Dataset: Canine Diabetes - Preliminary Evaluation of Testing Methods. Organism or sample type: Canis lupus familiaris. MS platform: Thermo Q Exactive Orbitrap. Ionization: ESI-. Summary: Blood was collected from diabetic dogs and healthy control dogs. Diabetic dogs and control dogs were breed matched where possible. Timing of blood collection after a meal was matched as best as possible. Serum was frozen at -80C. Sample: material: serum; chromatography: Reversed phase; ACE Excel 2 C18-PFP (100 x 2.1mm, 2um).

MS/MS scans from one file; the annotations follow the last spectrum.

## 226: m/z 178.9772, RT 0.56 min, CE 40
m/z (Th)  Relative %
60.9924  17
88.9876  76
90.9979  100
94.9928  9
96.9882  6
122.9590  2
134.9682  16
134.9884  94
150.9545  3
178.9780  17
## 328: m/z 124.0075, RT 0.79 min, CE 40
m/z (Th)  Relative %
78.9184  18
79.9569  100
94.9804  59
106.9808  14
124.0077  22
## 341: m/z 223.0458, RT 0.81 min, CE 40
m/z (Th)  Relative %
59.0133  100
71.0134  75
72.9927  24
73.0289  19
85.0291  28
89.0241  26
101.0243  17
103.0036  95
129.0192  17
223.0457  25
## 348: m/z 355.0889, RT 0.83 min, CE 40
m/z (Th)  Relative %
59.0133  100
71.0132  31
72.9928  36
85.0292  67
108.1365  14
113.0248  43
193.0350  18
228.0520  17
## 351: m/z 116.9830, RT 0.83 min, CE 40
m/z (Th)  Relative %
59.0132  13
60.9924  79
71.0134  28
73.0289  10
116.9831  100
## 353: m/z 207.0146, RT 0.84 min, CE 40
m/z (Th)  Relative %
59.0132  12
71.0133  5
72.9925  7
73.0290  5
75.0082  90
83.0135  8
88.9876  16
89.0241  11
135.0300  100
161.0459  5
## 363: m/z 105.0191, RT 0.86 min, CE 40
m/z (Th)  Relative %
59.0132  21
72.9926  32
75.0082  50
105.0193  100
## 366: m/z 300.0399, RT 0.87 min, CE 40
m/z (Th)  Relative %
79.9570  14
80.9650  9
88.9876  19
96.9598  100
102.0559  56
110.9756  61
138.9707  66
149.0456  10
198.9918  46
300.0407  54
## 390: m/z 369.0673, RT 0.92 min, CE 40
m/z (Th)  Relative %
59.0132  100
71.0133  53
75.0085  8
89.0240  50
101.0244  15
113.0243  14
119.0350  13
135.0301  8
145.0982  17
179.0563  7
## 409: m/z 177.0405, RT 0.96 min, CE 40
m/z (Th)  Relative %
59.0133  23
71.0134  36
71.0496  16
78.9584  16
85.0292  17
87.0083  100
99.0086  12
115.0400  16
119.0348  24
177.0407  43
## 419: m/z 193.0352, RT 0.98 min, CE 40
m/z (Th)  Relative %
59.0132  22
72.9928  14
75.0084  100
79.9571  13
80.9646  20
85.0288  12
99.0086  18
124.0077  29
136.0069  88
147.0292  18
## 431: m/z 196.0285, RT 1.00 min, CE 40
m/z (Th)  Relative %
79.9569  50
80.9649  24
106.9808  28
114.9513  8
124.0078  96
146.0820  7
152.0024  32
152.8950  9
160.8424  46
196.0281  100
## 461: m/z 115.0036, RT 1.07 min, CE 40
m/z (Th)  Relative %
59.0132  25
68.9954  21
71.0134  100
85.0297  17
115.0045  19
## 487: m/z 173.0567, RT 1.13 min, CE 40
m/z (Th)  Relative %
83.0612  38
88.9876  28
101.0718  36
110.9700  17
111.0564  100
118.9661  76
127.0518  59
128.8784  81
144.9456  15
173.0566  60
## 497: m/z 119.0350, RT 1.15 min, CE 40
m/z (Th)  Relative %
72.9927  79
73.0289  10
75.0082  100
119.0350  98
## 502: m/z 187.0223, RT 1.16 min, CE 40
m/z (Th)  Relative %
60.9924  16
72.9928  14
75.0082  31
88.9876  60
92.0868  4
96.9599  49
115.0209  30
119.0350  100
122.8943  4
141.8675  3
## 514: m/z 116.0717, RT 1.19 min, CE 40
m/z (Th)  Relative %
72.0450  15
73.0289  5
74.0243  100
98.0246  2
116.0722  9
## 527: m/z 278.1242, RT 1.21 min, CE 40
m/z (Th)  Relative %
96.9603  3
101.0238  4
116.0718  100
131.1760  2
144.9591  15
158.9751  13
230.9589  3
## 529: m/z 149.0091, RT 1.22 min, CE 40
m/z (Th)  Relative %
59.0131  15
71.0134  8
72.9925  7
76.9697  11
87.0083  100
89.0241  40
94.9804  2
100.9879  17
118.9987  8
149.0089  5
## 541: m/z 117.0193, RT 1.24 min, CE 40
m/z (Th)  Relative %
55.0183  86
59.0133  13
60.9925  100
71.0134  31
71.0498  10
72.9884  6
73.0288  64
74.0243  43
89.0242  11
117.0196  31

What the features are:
226 (178.9772): Not annotated.
328 (124.0075): [M-H]- of C2H7NO3S: Taurine, NCCS(=O)(=O)O. Likely class: Organic sulfonic acids and derivatives. (p = 0.92).
Structure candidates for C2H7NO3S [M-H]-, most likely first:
  0.92 Taurine, NCCS(=O)(=O)O
  0.08 none of these
Peak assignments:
  94.9804 CH3O3S- loss of CH3N
  106.9808 C2H3O3S- loss of NH3
  124.0077 precursor
341 (223.0458): The ion is C7H11O8-.
Peak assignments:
  59.0133 C2H3O2- loss of C5H8O6
  71.0134 C3H3O2- loss of C4H8O6
  72.9927 C2HO3- loss of C5H10O5
  73.0289 C3H5O2- loss of C4H6O6
  85.0291 C4H5O2- loss of C3H6O6
  89.0241 C3H5O3- loss of C4H6O5
  101.0243 C4H5O3- loss of C3H6O5
  103.0036 C3H3O4- loss of C4H8O4
  129.0192 C5H5O4- loss of C2H6O4
348 (355.0889): Likely formula C12H20O12 ([M-H]-, ion C12H19O12-). (p = 0.94).
Peak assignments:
  59.0133 C2H3O2-
  71.0132 C3H3O2-
  72.9928 C2HO3-
  85.0292 C4H5O2-
  113.0248 C5H5O3-
  193.0350 C6H9O7- loss of C6H10O5
351 (116.9830): Likely formula C3H2O5 ([M-H]-, ion C3HO5-). (p = 0.99).
Structure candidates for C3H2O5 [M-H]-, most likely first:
  0.15 O=C1OC(=O)C(O)O1 (in silico)
  0.12 carboxy 2-oxoacetate, O=CC(=O)OC(=O)O
  0.73 none of these
Peak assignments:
  60.9924 CHO3- loss of C2O2
  116.9831 precursor
353 (207.0146): Likely formula C6H8O8 ([M-H]-, ion C6H7O8-).
Structure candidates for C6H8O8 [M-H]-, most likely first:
  0.37 3,4-dihydroxy-2-oxalooxybutanoic acid, O=C(O)C(=O)OC(C(=O)O)C(O)CO
  0.07 2,3-dihydroxy-4-oxalooxybutanoic acid, O=C(O)C(=O)OCC(O)C(O)C(=O)O (in silico)
  0.03 2,4-dihydroxy-3-oxalooxybutanoic acid, O=C(O)C(=O)OC(CO)C(O)C(=O)O (in silico)
  0.53 none of these
Peak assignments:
  59.0132 C2H3O2- loss of C4H4O6
  71.0133 C3H3O2- loss of C3H4O6
  72.9925 C2HO3- loss of C4H6O5
  73.0290 C3H5O2- loss of C3H2O6
  75.0082 C2H3O3- loss of C4H4O5
  83.0135 C4H3O2- loss of C2H4O6
  88.9876 C2HO4- loss of C4H6O4
  89.0241 C3H5O3- loss of C3H2O5
  135.0300 C4H7O5- loss of C2O3
363 (105.0191): The ion is C3H5O4-.
Peak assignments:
  59.0132 C2H3O2- loss of CH2O2
  72.9926 C2HO3- loss of CH4O
  75.0082 C2H3O3- loss of CH2O
  105.0193 precursor
366 (300.0399): Likely formula C8H15NO9S ([M-H]-, ion C8H14NO9S-). Likely class: Organooxygen compounds. (p = 0.97).
Structure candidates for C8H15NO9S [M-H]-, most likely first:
  0.41 N-Acetylglucosamine 6-sulfate, CC(=O)NC1C(O)OC(COS(=O)(=O)O)C(O)C1O
  0.17 CC(=O)NC1C(O)OC(CO)C(OS(=O)(=O)O)C1O
  0.05 N-Acetylgalactosamine 6-sulfate, CC(=O)NC(C=O)C(O)C(O)C(O)COS(=O)(=O)O
  0.04 CC(=O)NC1C(O)OC(CO)C(O)(S(=O)(=O)O)C1O
  0.04 CC(=O)NC(C=O)C(O)C(O)C(O)C(O)S(=O)(=O)O
  0.29 none of these
Peak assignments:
  80.9650 HO3S-
  88.9876 C2HO4-
  96.9598 HO4S-
  102.0559 C4H8NO2- loss of C4H6O7S
  110.9756 CH3O4S- loss of C7H11NO5
  138.9707 C2H3O5S- loss of C6H11NO4
  149.0456 C5H9O5- loss of C3H5NO4S
  198.9918 C4H7O7S- loss of C4H7NO2
  300.0407 precursor
390 (369.0673): Likely formula C12H18O13 ([M-H]-, ion C12H17O13-).
Peak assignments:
  59.0132 C2H3O2-
  71.0133 C3H3O2-
  75.0085 C2H3O3-
  89.0240 C3H5O3-
  101.0244 C4H5O3-
  113.0243 C5H5O3-
  119.0350 C4H7O4-
  135.0301 C4H7O5-
  179.0563 C6H11O6- loss of C6H6O7
409 (177.0405): The ion is C6H9O6-.
Peak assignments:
  59.0133 C2H3O2- loss of C4H6O4
  71.0134 C3H3O2- loss of C3H6O4
  71.0496 C4H7O- loss of C2H2O5
  85.0292 C4H5O2- loss of C2H4O4
  87.0083 C3H3O3- loss of C3H6O3
  99.0086 C4H3O3- loss of C2H6O3
  115.0400 C5H7O3- loss of CH2O3
  119.0348 C4H7O4- loss of C2H2O2
  177.0407 precursor
419 (193.0352): The ion is C6H9O7-.
Peak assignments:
  59.0132 C2H3O2- loss of C4H6O5
  72.9928 C2HO3- loss of C4H8O4
  75.0084 C2H3O3- loss of C4H6O4
  85.0288 C4H5O2- loss of C2H4O5
  99.0086 C4H3O3- loss of C2H6O4
  147.0292 C5H7O5- loss of CH2O2
431 (196.0285): Likely formula C5H11NO5S ([M-H]-, ion C5H10NO5S-). Likely class: Organic sulfonic acids and derivatives.
Structure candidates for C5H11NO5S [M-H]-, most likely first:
  0.23 2-(2-hydroxypropanoylamino)ethanesulfonic acid, CC(O)C(=O)NCCS(=O)(=O)O (in silico)
  0.77 none of these
Peak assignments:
  80.9649 HO3S- loss of C5H9NO2
  106.9808 C2H3O3S- loss of C3H7NO2
  124.0078 C2H6NO3S- loss of C3H4O2
  152.0024 C3H6NO4S- loss of C2H4O
  196.0281 precursor
461 (115.0036): The ion is C4H3O4-.
Peak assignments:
  59.0132 C2H3O2- loss of C2O2
  71.0134 C3H3O2- loss of CO2
  115.0045 precursor
487 (173.0567): The ion is C6H9N2O4-. Likely class: Carboxylic acids and derivatives. (p = 1.00).
Peak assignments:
  83.0612 C4H7N2- loss of C2H2O4
  88.9876 C2HO4- loss of C4H8N2
  101.0718 C4H9N2O- loss of C2O3
  111.0564 C5H7N2O- loss of CH2O3
  127.0518 C5H7N2O2- loss of CH2O2
  173.0566 precursor
497 (119.0350): The ion is C4H7O4-. Likely class: Organooxygen compounds. (p = 1.00).
Peak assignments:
  72.9927 C2HO3- loss of C2H6O
  73.0289 C3H5O2- loss of CH2O2
  75.0082 C2H3O3- loss of C2H4O
  119.0350 precursor
502 (187.0223): The ion is C5H8NaO6-. Likely class: Organooxygen compounds. Another ion of the same compound would help confirm this.
Peak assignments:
  60.9924 CHO3- loss of C4H7NaO3
  72.9928 C2HO3- loss of C3H7NaO3
  75.0082 C2H3O3- loss of C3H5NaO3
  88.9876 C2HO4- loss of C3H7NaO2
  119.0350 C4H7O4- loss of CHNaO2
514 (116.0717): Likely formula C5H11NO2 ([M-H]-, ion C5H10NO2-). Likely class: Carboxylic acids and derivatives. (p = 0.92).
Structure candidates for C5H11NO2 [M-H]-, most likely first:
  0.17 VALINE, CC(C)C(N)C(=O)O
  0.83 none of these
Peak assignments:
  72.0450 C3H6NO- loss of C2H4O
  73.0289 C3H5O2- loss of C2H5N
  74.0243 C2H4NO2- loss of C3H6
  116.0722 precursor
527 (278.1242): Likely formula C11H21NO7 ([M-H]-, ion C11H20NO7-).
Peak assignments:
  116.0718 C5H10NO2- loss of C6H10O5
529 (149.0091): The ion is C4H5O6-.
Peak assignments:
  59.0131 C2H3O2- loss of C2H2O4
  71.0134 C3H3O2- loss of CH2O4
  72.9925 C2HO3- loss of C2H4O3
  87.0083 C3H3O3- loss of CH2O3
  100.9879 C3HO4- loss of CH4O2
  118.9987 C3H3O5- loss of CH2O
  149.0089 precursor
541 (117.0193): The ion is C4H5O4-.
Peak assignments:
  55.0183 C3H3O- loss of CH2O3
  59.0133 C2H3O2- loss of C2H2O2
  60.9925 CHO3- loss of C3H4O
  71.0134 C3H3O2- loss of CH2O2
  73.0288 C3H5O2- loss of CO2
  89.0242 C3H5O3- loss of CO
  117.0196 precursor
